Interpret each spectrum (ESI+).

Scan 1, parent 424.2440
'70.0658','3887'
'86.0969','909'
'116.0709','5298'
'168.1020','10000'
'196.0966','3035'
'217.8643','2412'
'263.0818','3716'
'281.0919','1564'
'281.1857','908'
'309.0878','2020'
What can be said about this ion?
Ion C21H34N3O6+, likely [M+H]+ of C21H33N3O6; structure open. Retention time: 230 s.
Peaks: 70.0658: C4H8N+; 86.0969: C5H12N+; 116.0709: C5H10NO2+; 168.1020: C9H14NO2+; 196.0966: C10H14NO3+

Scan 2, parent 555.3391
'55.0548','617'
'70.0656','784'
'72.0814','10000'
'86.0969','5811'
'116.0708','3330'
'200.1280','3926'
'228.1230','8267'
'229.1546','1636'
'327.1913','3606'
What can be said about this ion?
Ion C27H47N4O8+, likely [M+H]+ of C27H46N4O8; structure open. Likely class: Carboxylic acids and derivatives. Retention time: 230 s.
Peaks: 55.0548: C4H7+; 70.0656: C4H8N+; 72.0814: C4H10N+; 86.0969: C5H12N+; 116.0708: C5H10NO2+; 200.1280: C10H18NO3+; 228.1230: C11H18NO4+; 229.1546: C11H21N2O3+; 327.1913: C16H27N2O5+

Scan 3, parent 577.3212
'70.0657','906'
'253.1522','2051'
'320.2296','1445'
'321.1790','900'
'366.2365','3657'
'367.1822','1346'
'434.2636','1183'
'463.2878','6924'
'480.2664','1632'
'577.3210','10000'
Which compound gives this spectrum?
Ion C27H46N4NaO8+, likely [M+Na]+ of C27H46N4O8; structure open. Likely class: Carboxylic acids and derivatives. This ion alone may not settle the call. Retention time: 232 s.
Peaks: 70.0657: C4H8N+; 321.1790: C15H26N2NaO4+; 366.2365: C17H33N3NaO4+; 367.1822: C13H27N4O8+; 434.2636: C21H37N3NaO5+; 577.3210: C27H46N4NaO8+ precursor

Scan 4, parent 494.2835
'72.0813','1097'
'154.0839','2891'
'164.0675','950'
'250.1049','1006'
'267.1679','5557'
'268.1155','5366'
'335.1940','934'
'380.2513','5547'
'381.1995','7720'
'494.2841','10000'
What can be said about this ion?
Ion C23H41N3NaO7+, likely [M+Na]+ of C23H41N3O7; structure open. Likely class: Carboxylic acids and derivatives. Retention time: 235 s.
Peaks: 72.0813: C4H10N+; 154.0839: C6H13NNaO2+; 164.0675: C4H10N3O4+; 267.1679: C12H24N2NaO3+; 335.1940: C16H28N2NaO4+; 381.1995: C17H30N2NaO6+; 494.2841: C23H41N3NaO7+ precursor

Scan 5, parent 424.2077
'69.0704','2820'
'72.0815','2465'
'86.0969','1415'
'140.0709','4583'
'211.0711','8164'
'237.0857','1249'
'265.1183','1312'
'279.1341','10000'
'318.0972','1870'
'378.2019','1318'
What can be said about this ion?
Ion C20H30N3O7+, likely [M+H]+ of C20H29N3O7; structure open. Likely class: Carboxylic acids and derivatives. Retention time: 241 s.
Peaks: 69.0704: C5H9+; 72.0815: C4H10N+; 86.0969: C5H12N+; 140.0709: C7H10NO2+; 211.0711: C9H11N2O4+; 265.1183: C13H17N2O4+; 279.1341: C14H19N2O4+

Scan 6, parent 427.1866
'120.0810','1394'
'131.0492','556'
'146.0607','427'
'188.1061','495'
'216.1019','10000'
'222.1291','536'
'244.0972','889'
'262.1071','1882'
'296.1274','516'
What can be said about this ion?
Ion C23H27N2O6+, likely [M+H]+ of C23H26N2O6; structure open. Likely class: Carboxylic acids and derivatives. Retention time: 241 s.
Chance of each structure for C23H26N2O6 [M+H]+: O=C(CCCC(=O)NC(Cc1ccccc1)C(=O)O)NC(Cc1ccccc1)C(=O)O (in silico) (12%); not listed (88%)
Peaks: 120.0810: C8H10N+; 131.0492: C9H7O+; 146.0607: C9H8NO+; 216.1019: C13H14NO2+; 222.1291: C16H16N+; 244.0972: C14H14NO3+; 262.1071: C14H16NO4+

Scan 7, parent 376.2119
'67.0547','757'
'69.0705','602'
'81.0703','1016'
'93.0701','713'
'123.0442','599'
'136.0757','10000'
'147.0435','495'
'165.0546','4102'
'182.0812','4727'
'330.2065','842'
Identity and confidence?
Ion C21H30NO5+, likely [M+H]+ of C21H29NO5; structure open. Likely class: Carboxylic acids and derivatives. Retention time: 243 s.
Peaks: 67.0547: C5H7+; 69.0705: C5H9+; 81.0703: C6H9+; 93.0701: C7H9+; 123.0442: C7H7O2+; 136.0757: C8H10NO+; 147.0435: C9H7O2+; 165.0546: C9H9O3+; 182.0812: C9H12NO3+; 330.2065: C20H28NO3+ loss of CH2O2

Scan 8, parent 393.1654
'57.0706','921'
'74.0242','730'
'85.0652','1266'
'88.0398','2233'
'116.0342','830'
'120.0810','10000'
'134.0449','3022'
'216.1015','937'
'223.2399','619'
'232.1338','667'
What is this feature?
Ion C19H25N2O7+, likely [M+H]+ of C19H24N2O7; structure open. Likely class: Carboxylic acids and derivatives. Retention time: 244 s.
Peaks: 57.0706: C4H9+; 74.0242: C2H4NO2+; 85.0652: C5H9O+; 88.0398: C3H6NO2+; 116.0342: C4H6NO3+; 120.0810: C8H10N+; 134.0449: C4H8NO4+; 216.1015: C13H14NO2+; 232.1338: C14H18NO2+

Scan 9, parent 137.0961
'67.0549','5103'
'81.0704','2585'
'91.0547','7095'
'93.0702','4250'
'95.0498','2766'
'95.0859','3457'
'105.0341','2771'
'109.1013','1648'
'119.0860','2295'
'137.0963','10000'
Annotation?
Ion formula C9H13O+; adduct and structure open. Retention time: 247 s.
Peaks: 67.0549: C5H7+ loss of C4H6O; 81.0704: C6H9+ loss of C3H4O; 91.0547: C7H7+ loss of C2H6O; 93.0702: C7H9+ loss of C2H4O; 95.0498: C6H7O+ loss of C3H6; 95.0859: C7H11+ loss of C2H2O; 109.1013: C8H13+ loss of CO; 119.0860: C9H11+ loss of H2O; 137.0963: C9H13O+ precursor

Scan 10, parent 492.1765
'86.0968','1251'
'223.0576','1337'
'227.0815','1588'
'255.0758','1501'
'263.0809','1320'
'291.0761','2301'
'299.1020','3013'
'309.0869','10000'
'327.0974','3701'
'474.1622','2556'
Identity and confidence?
Ion C26H26N3O7+, likely [M+H]+ of C26H25N3O7; structure open. Likely class: Carboxylic acids and derivatives. Retention time: 251 s.
Peaks: 86.0968: C5H12N+; 223.0576: C6H11N2O7+; 227.0815: C13H11N2O2+; 309.0869: C17H13N2O4+; 327.0974: C17H15N2O5+

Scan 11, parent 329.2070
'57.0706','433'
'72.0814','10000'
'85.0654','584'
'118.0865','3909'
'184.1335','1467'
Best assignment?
Ion C16H29N2O5+, likely [M+H]+ of C16H28N2O5; structure open. Likely class: Carboxylic acids and derivatives. Retention time: 255 s.
Chance of each structure for C16H28N2O5 [M+H]+: CC(C)CC(=O)C(=O)NC(C(=O)NC(C(=O)O)C(C)C)C(C)C (in silico) (10%); not listed (90%)
Peaks: 57.0706: C4H9+; 72.0814: C4H10N+; 85.0654: C5H9O+; 118.0865: C5H12NO2+; 184.1335: C10H18NO2+

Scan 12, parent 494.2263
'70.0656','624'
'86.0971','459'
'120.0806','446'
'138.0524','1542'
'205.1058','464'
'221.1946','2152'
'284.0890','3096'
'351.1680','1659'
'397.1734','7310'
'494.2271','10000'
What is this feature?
Ion C25H33N3NaO6+, likely [M+Na]+ of C25H33N3O6; structure open. Retention time: 264 s.
Peaks: 70.0656: C4H8N+; 86.0971: C5H12N+; 120.0806: C8H10N+; 138.0524: C5H9NNaO2+; 284.0890: C11H14N3O6+; 351.1680: C19H24N2NaO3+; 397.1734: C20H26N2NaO5+ loss of C5H7NO; 494.2271: C25H33N3NaO6+ precursor

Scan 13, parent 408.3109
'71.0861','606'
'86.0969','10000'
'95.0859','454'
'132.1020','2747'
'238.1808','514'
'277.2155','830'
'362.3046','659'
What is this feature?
Ion C24H42NO4+, likely [M+H]+ of C24H41NO4; structure open. Likely class: Carboxylic acids and derivatives. Retention time: 268 s.
Peaks: 71.0861: C5H11+; 86.0969: C5H12N+; 95.0859: C7H11+; 132.1020: C6H14NO2+; 238.1808: C14H24NO2+

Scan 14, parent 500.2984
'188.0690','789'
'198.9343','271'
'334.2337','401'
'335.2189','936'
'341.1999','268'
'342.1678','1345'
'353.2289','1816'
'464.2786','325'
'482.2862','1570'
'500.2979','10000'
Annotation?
Unknown. Retention time: 271 s.

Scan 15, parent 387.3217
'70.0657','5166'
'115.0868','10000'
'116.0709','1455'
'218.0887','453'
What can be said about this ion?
Tentative: 3-hydroxyhexadecanoyl ornithine (C21H42N2O4, [M+H]+), CCCCCCCCCCCCCC(O)CC(=O)NC(CCCN)C(=O)O, or a close isomer. Chain, branch and double-bond positions are not determined. Retention time: 277 s.
Peaks: 70.0657: C4H8N+; 115.0868: C5H11N2O+; 116.0709: C5H10NO2+

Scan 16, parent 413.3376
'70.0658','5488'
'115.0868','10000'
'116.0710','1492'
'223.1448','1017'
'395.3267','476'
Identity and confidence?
Ion C23H45N2O4+, likely [M+H]+ of C23H44N2O4; structure open. Likely class: Carboxylic acids and derivatives. Retention time: 285 s.
Peaks: 70.0658: C4H8N+; 115.0868: C5H11N2O+; 116.0710: C5H10NO2+; 223.1448: C12H19N2O2+; 395.3267: C23H43N2O3+ loss of H2O

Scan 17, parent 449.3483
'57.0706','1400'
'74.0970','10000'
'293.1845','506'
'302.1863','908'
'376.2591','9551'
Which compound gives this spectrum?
Not annotated. Retention time: 299 s.

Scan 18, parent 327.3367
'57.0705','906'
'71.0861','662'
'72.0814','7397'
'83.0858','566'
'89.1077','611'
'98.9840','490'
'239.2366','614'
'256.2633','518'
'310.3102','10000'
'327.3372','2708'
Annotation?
Neutral formula C20H42N2O ([M+H]+); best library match palmitoylputrescine, SMILES CCCCCCCCCCCCCCCC(=O)NCCCCN. Chain isomers are possible. Compound class: Lipids and lipid-like molecules > Fatty Acyls. Retention time: 301 s.
Peaks: 71.0861: C5H11+; 72.0814: C4H10N+; 83.0858: C6H11+; 89.1077: C4H13N2+; 256.2633: C16H34NO+ loss of C4H9N; 327.3372: C20H43N2O+ precursor

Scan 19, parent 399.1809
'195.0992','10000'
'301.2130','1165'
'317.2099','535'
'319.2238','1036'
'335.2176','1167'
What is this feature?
Unknown. Retention time: 305 s.

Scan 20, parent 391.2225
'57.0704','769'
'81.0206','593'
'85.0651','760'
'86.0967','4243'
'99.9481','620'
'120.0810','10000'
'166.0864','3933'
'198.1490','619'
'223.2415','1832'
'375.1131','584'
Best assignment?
Ion C21H31N2O5+, likely [M+H]+ of C21H30N2O5; structure open. Likely class: Carboxylic acids and derivatives. Retention time: 306 s.
Chance of each structure for C21H30N2O5 [M+H]+: CC(C)CC(=O)C(=O)NC(CC(C)C)C(=O)NC(Cc1ccccc1)C(=O)O (in silico) (9%); CCC(C)C(=O)C(=O)NC(CC(C)C)C(=O)NC(Cc1ccccc1)C(=O)O (in silico) (3%); not listed (88%)
Peaks: 57.0704: C4H9+; 85.0651: C5H9O+; 86.0967: C5H12N+; 120.0810: C8H10N+; 166.0864: C9H12NO2+; 198.1490: C11H20NO2+

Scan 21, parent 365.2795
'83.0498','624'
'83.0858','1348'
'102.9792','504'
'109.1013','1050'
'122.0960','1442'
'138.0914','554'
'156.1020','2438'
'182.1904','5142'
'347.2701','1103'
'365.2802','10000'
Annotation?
Ion formula C21H37N2O3+; adduct and structure open. Retention time: 311 s.
Peaks: 83.0498: C5H7O+; 83.0858: C6H11+; 109.1013: C8H13+; 122.0960: C8H12N+; 138.0914: C8H12NO+; 156.1020: C8H14NO2+; 182.1904: C12H24N+; 347.2701: C21H35N2O2+ loss of H2O; 365.2802: C21H37N2O3+ precursor

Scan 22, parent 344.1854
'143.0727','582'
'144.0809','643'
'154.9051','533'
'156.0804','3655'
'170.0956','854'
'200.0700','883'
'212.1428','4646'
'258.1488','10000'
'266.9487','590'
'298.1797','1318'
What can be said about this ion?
Ion formula C20H26NO4+; adduct and structure open. Retention time: 312 s.
Peaks: 144.0809: C10H10N+; 156.0804: C11H10N+; 258.1488: C16H20NO2+ loss of C4H6O2

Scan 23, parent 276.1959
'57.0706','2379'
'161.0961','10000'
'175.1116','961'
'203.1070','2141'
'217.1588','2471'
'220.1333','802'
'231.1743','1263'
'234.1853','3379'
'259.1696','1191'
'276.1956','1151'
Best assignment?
Ion formula C17H26NO2+; adduct and structure open. Retention time: 316 s.
Peaks: 57.0706: C4H9+; 161.0961: C11H13O+; 175.1116: C12H15O+; 203.1070: C13H15O2+ loss of C4H11N; 217.1588: C15H21O+ loss of C2H5NO; 220.1333: C13H18NO2+ loss of C4H8; 231.1743: C16H23O+ loss of CH3NO; 234.1853: C15H24NO+ loss of C2H2O; 259.1696: C17H23O2+ loss of NH3; 276.1956: C17H26NO2+ precursor

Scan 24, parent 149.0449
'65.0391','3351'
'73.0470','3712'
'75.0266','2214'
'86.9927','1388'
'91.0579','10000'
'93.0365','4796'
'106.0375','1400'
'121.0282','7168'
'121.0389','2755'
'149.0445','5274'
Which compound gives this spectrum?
Not annotated. Retention time: 333 s.

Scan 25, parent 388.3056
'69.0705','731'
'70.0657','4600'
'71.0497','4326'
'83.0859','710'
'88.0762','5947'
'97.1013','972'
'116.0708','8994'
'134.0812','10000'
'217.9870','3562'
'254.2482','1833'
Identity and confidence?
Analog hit: 3-hydroxyhexadecanoyl L-2-aminoadipic acid | CCCCCCCCCCCCCC(O)CC(=O)NC(CCCC(=O)O)C(=O)O | [M+H]+ | delta -27.9949 | -CO. 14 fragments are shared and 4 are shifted. So [M+H]+ of C21H41NO5. The link is tentative. Retention time: 336 s.
Peaks: 69.0705: C5H9+; 70.0657: C4H8N+; 71.0497: C4H7O+; 83.0859: C6H11+; 88.0762: C4H10NO+; 97.1013: C7H13+; 116.0708: C5H10NO2+; 134.0812: C5H12NO3+; 254.2482: C16H32NO+

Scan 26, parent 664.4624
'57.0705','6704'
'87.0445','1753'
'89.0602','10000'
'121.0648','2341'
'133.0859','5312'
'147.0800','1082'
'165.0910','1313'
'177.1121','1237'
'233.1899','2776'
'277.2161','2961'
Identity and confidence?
Ion C34H66NO11+, likely [M+NH4]+ of C34H62O11; structure open. Retention time: 339 s.
Chance of each structure for C34H62O11 [M+NH4]+: Oxtoxynol-10, CC(C)(C)CC(C)(C)c1ccc(OCCOCCOCCOCCOCCOCCOCCOCCOCCOCCO)cc1 (48%); CCCCCCCCc1ccc(OCCOCCOCCOCCOCCOCCOCCOCCOCCOCCO)cc1 (10%); not listed (42%)
Peaks: 57.0705: C4H9+; 87.0445: C4H7O2+; 89.0602: C4H9O2+; 121.0648: C8H9O+; 133.0859: C6H13O3+; 147.0800: C10H11O+; 165.0910: C10H13O2+; 177.1121: C8H17O4+; 233.1899: C16H25O+; 277.2161: C18H29O2+

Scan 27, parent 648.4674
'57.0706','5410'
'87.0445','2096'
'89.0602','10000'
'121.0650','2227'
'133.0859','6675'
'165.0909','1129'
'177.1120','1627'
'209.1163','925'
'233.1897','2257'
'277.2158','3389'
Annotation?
Ion C34H66NO10+, likely [M+NH4]+ of C34H62O10; structure open. Likely class: Benzene and substituted derivatives. Retention time: 340 s.
Chance of each structure for C34H62O10 [M+NH4]+: CCOCCOCCOCCOCCOCCOCCOCCOCCOCCOc1ccc(C(C)(C)CC(C)(C)C)cc1 (in silico) (19%); not listed (81%)
Peaks: 57.0706: C4H9+; 87.0445: C4H7O2+; 121.0650: C8H9O+; 165.0909: C10H13O2+; 233.1897: C16H25O+

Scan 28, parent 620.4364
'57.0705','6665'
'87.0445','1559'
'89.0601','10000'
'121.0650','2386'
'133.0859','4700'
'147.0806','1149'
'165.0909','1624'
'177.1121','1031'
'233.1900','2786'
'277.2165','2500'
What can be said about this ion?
Ion C32H62NO10+, likely [M+NH4]+ of C32H58O10; structure open. Retention time: 340 s.
Chance of each structure for C32H58O10 [M+NH4]+: Igepal CA, CC(C)(C)CC(C)(C)c1ccc(OCCOCCOCCOCCOCCOCCOCCOCCOCCO)cc1 (48%); CCCCCCCCc1ccc(OCCOCCOCCOCCOCCOCCOCCOCCOCCO)cc1 (10%); not listed (42%)
Peaks: 57.0705: C4H9+; 87.0445: C4H7O2+; 89.0601: C4H9O2+; 121.0650: C8H9O+; 133.0859: C6H13O3+; 147.0806: C10H11O+; 165.0909: C10H13O2+; 177.1121: C8H17O4+; 233.1900: C16H25O+; 277.2165: C18H29O2+

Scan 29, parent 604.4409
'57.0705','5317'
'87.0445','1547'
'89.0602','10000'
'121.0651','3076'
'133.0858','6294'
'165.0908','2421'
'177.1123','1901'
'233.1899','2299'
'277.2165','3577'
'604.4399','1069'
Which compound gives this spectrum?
Ion C32H62NO9+, likely [M+NH4]+ of C32H58O9; structure open. Likely class: Benzene and substituted derivatives. Retention time: 340 s.
Chance of each structure for C32H58O9 [M+NH4]+: CCOCCOCCOCCOCCOCCOCCOCCOCCOc1ccc(C(C)(C)CC(C)(C)C)cc1 (in silico) (18%); not listed (82%)
Peaks: 57.0705: C4H9+; 87.0445: C4H7O2+; 121.0651: C8H9O+; 165.0908: C10H13O2+; 233.1899: C16H25O+; 277.2165: C18H29O2+; 604.4399: C32H62NO9+ precursor

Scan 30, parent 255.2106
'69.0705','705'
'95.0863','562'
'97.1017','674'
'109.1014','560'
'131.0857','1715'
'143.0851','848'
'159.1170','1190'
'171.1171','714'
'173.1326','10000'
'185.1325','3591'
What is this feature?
Ion formula C19H27+; adduct and structure open. Retention time: 355 s.
Chance of each structure: 18-Norabieta-8,11,13-trien-4-ol, CC(C)c1ccc2c(c1)CCC1C(C)(O)CCCC21C as [M+H-H2O]+ (38%); C=C1CCCC2(C)c3ccc(C(C)C)cc3CCC12 as [M+H]+ (17%); CC1=CCC2(C)c3ccc(C(C)C)cc3CCC2C1 as [M+H]+ (4%); not listed (41%)
Peaks: 69.0705: C5H9+; 95.0863: C7H11+; 97.1017: C7H13+; 109.1014: C8H13+; 131.0857: C10H11+; 143.0851: C11H11+; 159.1170: C12H15+ loss of C7H12; 171.1171: C13H15+ loss of C6H12; 173.1326: C13H17+ loss of C6H10; 185.1325: C14H17+ loss of C5H10

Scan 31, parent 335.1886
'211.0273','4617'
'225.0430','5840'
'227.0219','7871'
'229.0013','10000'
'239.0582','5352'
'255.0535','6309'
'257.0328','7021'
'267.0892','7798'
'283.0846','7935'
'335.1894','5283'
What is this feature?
No confident match or formula. Retention time: 369 s.

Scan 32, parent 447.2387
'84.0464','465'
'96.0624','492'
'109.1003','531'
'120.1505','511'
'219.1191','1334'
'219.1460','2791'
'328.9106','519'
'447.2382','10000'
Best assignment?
No annotation. Retention time: 372 s.

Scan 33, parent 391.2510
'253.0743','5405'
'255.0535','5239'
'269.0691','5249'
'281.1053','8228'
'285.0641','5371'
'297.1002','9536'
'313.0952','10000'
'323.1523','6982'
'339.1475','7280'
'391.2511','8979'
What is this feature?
Unknown. Retention time: 392 s.

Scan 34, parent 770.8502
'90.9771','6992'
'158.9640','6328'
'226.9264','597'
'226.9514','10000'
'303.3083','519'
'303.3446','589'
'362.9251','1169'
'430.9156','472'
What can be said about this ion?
Unknown. Retention time: 488 s.

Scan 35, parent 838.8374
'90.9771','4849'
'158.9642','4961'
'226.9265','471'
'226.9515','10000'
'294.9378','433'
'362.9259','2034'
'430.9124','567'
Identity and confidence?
Not annotated. Retention time: 488 s.

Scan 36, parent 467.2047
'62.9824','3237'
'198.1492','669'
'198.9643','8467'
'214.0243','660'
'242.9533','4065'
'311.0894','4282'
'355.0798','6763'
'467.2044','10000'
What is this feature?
No annotation. Retention time: 490 s.

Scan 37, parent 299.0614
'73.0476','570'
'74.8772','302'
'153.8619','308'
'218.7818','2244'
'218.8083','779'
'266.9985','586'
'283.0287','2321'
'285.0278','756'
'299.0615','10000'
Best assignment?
Unassigned. Retention time: 539 s.

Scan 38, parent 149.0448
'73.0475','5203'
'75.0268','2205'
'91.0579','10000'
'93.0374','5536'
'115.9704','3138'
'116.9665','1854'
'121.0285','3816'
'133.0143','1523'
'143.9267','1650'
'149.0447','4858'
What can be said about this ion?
No annotation. Retention time: 543 s.

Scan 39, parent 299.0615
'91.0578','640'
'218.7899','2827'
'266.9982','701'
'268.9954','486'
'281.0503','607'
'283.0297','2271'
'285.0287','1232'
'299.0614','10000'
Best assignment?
Unassigned. Retention time: 544 s.

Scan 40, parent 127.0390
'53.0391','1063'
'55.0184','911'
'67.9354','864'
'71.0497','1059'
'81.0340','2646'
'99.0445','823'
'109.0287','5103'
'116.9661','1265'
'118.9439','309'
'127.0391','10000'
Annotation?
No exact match. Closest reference: patulin, O=C1C=C2C(=CCOC2O)O1 ([M+H]+ 155.0339), shifted by -27.9949 (-CO). (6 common, 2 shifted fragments) So [M+H]+ of C6H6O3. Treat the relationship as a lead only. Retention time: 551 s.
Peaks: 53.0391: C4H5+ loss of C2H2O3; 55.0184: C3H3O+ loss of C3H4O2; 71.0497: C4H7O+ loss of C2O2; 81.0340: C5H5O+ loss of CH2O2; 99.0445: C5H7O2+ loss of CO; 109.0287: C6H5O2+ loss of H2O; 127.0391: C6H7O3+ precursor

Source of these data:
The study covers: Botrytis cinerea, Bacillus subtilis
Mass spectrometer: Q Exactive HF
Preparation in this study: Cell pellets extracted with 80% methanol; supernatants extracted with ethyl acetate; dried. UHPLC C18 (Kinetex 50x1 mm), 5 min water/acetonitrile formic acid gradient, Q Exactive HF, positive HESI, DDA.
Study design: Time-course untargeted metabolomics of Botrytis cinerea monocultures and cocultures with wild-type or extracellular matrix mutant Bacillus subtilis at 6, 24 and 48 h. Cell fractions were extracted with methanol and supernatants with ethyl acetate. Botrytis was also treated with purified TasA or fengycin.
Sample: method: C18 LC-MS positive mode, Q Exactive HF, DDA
Dataset: Botrytis-Bacillus - Interaction
MassIVE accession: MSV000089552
